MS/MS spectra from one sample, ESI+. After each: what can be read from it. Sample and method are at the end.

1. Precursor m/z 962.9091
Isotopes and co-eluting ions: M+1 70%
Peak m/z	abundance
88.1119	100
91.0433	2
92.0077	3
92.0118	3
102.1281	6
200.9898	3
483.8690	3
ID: Ion formula C61H120NO6+; adduct and structure open. Observed at 1641 s. CE 30.

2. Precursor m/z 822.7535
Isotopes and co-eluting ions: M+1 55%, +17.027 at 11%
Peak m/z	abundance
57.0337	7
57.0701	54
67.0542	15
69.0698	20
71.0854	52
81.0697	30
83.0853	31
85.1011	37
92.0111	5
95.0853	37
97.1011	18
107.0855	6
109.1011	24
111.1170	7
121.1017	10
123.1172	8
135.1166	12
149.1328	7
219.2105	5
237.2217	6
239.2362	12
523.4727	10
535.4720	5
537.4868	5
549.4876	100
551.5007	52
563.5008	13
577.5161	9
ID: triacylglycerol; TG 48:1; C51H96O6; [M+NH4]+. Observed at 1641 s. CE 30.
Peak assignments: 57.0337 C3H5O+; 57.0701 C4H9+; 67.0542 C5H7+; 69.0698 C5H9+; 71.0854 C5H11+; 81.0697 C6H9+; 83.0853 C6H11+; 85.1011 C6H13+; 95.0853 C7H11+; 97.1011 C7H13+; 107.0855 C8H11+; 109.1011 C8H13+; 111.1170 C8H15+; 121.1017 C9H13+; 123.1172 C9H15+; 135.1166 C10H15+; 149.1328 C11H17+; 219.2105 C16H27+; 237.2217 C16H29O+; 239.2362 C16H31O+; 523.4727 C33H63O4+; 535.4720 C34H63O4+; 537.4868 C34H65O4+; 549.4876 C35H65O4+; 551.5007 C35H67O4+; 563.5008 C36H67O4+; 577.5161 C37H69O4+

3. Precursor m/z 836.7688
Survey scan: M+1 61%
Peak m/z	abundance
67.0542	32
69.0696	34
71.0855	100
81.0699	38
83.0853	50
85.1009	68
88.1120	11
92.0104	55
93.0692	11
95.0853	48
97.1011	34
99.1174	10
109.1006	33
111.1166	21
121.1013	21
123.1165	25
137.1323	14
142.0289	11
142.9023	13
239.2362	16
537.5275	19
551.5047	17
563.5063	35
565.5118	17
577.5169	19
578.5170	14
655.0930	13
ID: Ion C52H102NO6+, likely [M+NH4]+ of C52H98O6; structure open. Observed at 1640 s. CE 30.
Peak assignments: 67.0542 C5H7+; 69.0696 C5H9+; 71.0855 C5H11+; 81.0699 C6H9+; 83.0853 C6H11+; 85.1009 C6H13+; 93.0692 C7H9+; 95.0853 C7H11+; 97.1011 C7H13+; 99.1174 C7H15+; 109.1006 C8H13+; 111.1166 C8H15+; 121.1013 C9H13+; 123.1165 C9H15+; 137.1323 C10H17+; 239.2362 C16H31O+; 577.5169 C37H69O4+

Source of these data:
Species: Mus musculus
Acquired on: Thermo Q Exactive Orbitrap
Sample metadata: material: differentiated adipocytes (cultured cells); treatment: odd-chain fatty acid mix (FA 15:0, FA 17:0); genotype: wild type; strain: 3T3-L1; time: 96 h; dose: 100 uM
Data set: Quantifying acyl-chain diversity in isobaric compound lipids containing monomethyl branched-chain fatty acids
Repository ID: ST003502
